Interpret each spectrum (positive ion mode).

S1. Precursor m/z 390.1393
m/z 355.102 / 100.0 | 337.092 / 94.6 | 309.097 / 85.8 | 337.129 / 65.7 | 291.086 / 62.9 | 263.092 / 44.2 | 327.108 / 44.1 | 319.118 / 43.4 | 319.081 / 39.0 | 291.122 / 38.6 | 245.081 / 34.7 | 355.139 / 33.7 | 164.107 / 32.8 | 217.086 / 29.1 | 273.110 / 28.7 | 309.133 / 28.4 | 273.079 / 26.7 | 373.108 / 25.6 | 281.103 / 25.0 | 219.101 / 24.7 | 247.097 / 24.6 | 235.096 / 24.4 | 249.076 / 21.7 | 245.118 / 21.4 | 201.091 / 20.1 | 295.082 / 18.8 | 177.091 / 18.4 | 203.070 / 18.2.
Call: Main product ions: 355.102 C16H19O9+, 337.092 C16H17O8+, 309.097 C15H17O7+, 291.086 C15H15O6+. Ion formula C16H24NO10+; adduct and structure open. It comes off at 3.0 min.

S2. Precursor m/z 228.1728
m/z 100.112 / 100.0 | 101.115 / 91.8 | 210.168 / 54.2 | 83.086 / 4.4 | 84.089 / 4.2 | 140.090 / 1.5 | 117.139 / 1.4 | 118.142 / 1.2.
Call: Unknown. It comes off at 3.0 min.

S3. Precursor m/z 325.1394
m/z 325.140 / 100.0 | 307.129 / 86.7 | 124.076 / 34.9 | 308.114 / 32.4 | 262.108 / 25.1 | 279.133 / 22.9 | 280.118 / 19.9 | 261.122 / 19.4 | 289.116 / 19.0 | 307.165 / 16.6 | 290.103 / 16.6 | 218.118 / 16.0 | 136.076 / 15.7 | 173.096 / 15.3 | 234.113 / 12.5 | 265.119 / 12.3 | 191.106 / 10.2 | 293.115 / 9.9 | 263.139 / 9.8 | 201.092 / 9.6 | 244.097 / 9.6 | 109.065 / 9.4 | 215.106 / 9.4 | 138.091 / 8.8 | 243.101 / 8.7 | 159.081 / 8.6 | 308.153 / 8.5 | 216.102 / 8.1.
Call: Peaks explained: 307.129 C15H19N2O5+, 124.076 C7H10NO+. Ion formula C15H21N2O6+; adduct and structure open. It comes off at 3.0 min.

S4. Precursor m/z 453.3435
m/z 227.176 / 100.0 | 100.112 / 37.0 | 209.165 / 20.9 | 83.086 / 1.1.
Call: Main product ions: 227.176 C12H23N2O2+, 209.165 C12H21N2O+, 100.112 C6H14N+. Ion formula C24H45N4O4+; adduct and structure open. It comes off at 3.0 min.

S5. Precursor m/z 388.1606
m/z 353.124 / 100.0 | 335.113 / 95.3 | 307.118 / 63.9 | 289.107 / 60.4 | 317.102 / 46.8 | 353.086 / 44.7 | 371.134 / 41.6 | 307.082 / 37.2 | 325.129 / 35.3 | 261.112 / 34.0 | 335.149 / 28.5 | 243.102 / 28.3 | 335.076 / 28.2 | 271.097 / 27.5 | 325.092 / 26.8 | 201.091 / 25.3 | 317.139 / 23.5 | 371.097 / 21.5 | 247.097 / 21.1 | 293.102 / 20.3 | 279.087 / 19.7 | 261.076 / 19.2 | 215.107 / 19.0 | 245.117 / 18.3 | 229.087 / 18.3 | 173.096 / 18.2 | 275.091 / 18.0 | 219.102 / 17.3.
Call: Main product ions: 353.124 C17H21O8+, 335.113 C17H19O7+, 307.118 C16H19O6+. C17H26NO9+; most likely C17H22O9 as [M+NH4]+. No structure assigned. It comes off at 3.1 min.

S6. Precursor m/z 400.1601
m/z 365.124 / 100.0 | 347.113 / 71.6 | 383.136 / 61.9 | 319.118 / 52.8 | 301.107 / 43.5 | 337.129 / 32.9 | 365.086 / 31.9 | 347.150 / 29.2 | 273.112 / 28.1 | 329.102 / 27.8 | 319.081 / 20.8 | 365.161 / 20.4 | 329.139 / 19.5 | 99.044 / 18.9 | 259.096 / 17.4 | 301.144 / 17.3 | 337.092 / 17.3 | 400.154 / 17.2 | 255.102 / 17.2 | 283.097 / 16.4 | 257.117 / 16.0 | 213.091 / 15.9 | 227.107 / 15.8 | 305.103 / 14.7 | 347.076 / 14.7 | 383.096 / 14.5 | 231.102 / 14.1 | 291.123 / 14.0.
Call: C18H26NO9+; most likely C18H22O9 as [M+NH4]+. No structure assigned. It comes off at 3.1 min.

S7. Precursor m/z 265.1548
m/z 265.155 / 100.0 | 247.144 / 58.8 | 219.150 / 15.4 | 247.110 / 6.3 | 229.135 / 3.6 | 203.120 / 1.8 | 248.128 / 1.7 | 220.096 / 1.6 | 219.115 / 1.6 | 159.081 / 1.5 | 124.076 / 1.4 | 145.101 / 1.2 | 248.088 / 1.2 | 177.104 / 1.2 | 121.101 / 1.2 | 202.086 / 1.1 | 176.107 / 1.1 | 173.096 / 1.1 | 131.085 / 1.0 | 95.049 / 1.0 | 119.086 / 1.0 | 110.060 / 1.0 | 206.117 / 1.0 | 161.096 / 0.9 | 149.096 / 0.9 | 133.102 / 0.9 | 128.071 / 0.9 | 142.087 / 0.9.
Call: Ion formula C14H21N2O3+; adduct and structure open. It comes off at 3.1 min.

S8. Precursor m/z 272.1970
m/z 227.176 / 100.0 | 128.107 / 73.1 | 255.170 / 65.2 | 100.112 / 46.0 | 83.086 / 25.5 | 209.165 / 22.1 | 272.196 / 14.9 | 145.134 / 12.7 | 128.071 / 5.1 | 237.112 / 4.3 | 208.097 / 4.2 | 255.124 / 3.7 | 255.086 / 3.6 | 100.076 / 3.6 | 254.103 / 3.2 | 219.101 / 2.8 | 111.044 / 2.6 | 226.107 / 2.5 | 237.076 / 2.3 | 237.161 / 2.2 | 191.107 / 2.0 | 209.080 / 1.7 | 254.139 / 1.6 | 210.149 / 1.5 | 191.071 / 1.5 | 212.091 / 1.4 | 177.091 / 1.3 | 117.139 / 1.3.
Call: Best ion formula, uncertain: C13H26N3O3+. It comes off at 3.1 min.

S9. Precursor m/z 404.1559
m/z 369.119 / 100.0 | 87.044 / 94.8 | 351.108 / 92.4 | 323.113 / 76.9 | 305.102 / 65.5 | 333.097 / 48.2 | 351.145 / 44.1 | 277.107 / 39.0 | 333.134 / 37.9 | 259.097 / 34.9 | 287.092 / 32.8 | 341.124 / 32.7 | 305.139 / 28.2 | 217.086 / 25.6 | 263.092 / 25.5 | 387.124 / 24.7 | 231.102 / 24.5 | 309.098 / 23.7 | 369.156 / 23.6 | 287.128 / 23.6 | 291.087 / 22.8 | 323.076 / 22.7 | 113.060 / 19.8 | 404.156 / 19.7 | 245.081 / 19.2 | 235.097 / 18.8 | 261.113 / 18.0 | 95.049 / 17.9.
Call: Fragments: 369.119 C17H21O9+, 87.044 C4H7O2+. C17H26NO10+; most likely C17H22O10 as [M+NH4]+. No structure assigned. It comes off at 3.1 min.

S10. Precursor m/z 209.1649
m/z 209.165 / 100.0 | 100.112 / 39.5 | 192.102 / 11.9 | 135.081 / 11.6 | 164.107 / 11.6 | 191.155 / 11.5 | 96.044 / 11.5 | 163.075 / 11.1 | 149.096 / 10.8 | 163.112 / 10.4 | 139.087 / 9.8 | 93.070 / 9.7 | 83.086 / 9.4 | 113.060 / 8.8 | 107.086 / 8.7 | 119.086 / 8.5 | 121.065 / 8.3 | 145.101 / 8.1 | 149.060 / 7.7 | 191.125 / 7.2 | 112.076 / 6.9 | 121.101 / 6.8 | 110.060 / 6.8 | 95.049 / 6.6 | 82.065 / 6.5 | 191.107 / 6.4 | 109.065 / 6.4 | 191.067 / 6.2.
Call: Ion formula C12H21N2O+; adduct and structure open. It comes off at 3.1 min.

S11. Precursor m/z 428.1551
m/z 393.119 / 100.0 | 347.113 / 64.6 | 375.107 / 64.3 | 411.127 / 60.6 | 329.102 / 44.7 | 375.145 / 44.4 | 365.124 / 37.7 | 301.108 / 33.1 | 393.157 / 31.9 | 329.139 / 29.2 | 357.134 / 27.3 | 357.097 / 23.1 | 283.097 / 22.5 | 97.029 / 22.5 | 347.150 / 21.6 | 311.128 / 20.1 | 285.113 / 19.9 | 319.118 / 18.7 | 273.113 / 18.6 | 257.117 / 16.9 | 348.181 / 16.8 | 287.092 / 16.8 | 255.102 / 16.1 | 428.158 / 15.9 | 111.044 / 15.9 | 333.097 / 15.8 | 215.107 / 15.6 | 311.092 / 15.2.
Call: C19H26NO10+; most likely C19H22O10 as [M+NH4]+. No structure assigned. It comes off at 3.1 min.

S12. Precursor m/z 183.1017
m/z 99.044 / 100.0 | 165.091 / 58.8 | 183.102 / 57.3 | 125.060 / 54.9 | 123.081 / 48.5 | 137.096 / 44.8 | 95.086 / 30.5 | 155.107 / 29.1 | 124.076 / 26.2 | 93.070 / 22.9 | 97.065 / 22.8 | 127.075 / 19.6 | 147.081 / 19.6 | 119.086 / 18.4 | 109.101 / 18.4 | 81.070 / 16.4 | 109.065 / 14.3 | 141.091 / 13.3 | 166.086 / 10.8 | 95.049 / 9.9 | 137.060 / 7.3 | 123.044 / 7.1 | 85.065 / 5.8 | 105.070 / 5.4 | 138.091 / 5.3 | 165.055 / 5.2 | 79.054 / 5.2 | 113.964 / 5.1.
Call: Ion formula C10H15O3+; adduct and structure open. It comes off at 3.2 min.

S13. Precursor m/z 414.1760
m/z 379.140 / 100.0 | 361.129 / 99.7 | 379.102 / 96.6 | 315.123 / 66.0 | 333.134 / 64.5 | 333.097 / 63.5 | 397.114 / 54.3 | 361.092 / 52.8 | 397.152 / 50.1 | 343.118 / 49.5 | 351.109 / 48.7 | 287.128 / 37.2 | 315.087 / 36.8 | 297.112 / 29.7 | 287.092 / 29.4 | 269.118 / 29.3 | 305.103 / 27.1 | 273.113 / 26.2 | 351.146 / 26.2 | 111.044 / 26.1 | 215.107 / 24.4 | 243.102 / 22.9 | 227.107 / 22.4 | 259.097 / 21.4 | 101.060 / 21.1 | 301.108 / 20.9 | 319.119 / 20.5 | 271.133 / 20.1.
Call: Fragments: 379.140 C19H23O8+, 361.129 C19H21O7+, 333.134 C18H21O6+, 315.123 C18H19O5+. C19H28NO9+; most likely C19H24O9 as [M+NH4]+. No structure assigned. It comes off at 3.2 min.

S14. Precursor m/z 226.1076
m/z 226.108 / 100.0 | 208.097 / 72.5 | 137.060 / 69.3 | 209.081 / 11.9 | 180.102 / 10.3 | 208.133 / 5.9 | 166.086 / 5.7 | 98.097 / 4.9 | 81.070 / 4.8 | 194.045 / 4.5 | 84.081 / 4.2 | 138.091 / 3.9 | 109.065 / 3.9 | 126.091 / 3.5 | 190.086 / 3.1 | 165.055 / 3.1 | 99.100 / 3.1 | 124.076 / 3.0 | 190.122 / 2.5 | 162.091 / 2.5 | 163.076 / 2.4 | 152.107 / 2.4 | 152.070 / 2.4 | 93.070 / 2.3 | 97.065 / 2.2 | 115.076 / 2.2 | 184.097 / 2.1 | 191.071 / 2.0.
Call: C11H16NO4+; most likely C11H15NO4 as [M+H]+. No structure assigned. It comes off at 3.2 min.

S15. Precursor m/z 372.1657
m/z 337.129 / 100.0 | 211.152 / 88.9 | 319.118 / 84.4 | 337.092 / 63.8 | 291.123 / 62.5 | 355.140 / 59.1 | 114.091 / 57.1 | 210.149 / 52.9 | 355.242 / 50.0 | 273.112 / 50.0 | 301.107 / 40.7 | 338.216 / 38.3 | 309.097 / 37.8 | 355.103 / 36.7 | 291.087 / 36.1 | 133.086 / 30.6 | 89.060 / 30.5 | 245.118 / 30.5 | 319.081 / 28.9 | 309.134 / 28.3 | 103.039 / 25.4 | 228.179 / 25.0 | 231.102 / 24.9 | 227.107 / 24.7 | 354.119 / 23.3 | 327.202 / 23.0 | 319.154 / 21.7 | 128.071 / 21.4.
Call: Ion formula C17H26NO8+; adduct and structure open. It comes off at 3.2 min.

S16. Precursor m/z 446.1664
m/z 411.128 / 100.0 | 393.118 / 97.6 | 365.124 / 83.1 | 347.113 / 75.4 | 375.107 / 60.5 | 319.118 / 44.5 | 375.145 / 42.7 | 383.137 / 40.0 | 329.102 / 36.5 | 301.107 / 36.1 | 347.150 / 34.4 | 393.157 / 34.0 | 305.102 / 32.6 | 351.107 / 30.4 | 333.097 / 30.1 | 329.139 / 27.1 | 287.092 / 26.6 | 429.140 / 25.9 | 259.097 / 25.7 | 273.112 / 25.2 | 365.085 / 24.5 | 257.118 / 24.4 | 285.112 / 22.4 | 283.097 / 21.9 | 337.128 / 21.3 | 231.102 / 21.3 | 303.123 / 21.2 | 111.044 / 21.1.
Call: C19H28NO11+; most likely C19H24O11 as [M+NH4]+. No structure assigned. It comes off at 3.3 min.

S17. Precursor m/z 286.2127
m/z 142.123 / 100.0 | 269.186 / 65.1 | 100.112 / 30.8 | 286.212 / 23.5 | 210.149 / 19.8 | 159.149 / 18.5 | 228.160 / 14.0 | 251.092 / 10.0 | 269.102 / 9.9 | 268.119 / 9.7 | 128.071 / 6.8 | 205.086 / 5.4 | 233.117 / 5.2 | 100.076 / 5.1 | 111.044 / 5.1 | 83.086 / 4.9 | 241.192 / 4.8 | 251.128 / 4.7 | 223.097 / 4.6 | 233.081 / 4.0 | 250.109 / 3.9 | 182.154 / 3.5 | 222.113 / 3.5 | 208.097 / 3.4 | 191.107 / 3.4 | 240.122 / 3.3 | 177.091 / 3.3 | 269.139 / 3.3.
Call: C14H28N3O3+; most likely C14H27N3O3 as [M+H]+. No structure assigned. It comes off at 3.3 min.

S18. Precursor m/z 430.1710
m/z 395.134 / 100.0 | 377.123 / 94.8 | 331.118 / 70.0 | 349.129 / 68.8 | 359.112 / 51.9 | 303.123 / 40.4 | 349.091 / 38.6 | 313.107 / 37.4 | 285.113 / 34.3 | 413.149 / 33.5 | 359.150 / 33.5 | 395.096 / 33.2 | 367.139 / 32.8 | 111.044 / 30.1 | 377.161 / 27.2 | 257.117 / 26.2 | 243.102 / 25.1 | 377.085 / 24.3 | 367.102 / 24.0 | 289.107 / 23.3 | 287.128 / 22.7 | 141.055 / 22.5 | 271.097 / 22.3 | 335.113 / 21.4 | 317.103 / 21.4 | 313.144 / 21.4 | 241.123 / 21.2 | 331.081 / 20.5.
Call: C19H28NO10+; most likely C19H24O10 as [M+NH4]+. No structure assigned. It comes off at 3.4 min.

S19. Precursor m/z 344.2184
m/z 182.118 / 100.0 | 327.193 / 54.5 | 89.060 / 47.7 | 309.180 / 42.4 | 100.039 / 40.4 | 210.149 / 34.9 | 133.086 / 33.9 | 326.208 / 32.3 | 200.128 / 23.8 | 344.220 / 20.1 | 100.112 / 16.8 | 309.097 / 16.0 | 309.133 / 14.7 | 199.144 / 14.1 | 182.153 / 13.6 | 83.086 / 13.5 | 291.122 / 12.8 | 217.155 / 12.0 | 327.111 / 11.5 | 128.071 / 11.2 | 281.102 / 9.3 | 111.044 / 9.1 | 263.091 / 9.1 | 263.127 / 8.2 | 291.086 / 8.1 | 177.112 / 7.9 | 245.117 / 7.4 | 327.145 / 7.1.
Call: C16H30N3O5+; most likely C16H29N3O5 as [M+H]+. No structure assigned. It comes off at 3.4 min.

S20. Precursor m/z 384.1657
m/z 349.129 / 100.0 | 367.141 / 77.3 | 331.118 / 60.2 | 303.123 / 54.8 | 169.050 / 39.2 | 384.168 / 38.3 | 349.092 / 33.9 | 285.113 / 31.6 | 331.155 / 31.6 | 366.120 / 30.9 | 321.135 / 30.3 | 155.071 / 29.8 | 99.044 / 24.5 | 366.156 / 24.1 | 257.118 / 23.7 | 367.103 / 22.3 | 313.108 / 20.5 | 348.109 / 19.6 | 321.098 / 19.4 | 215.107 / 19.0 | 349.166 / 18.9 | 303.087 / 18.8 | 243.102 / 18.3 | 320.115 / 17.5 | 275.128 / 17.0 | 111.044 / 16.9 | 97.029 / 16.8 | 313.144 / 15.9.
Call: Ion formula C18H26NO8+; adduct and structure open. It comes off at 3.5 min.

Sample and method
Source given for the study: environmental samples
MS platform: Q Exactive
Study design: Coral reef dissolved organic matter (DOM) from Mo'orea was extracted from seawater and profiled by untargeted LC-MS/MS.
Material: seawater DOM (PPL extract)
Setting: coral reef, Mo'orea
Method: Q Exactive LC-MS/MS, PPL extract
Dataset: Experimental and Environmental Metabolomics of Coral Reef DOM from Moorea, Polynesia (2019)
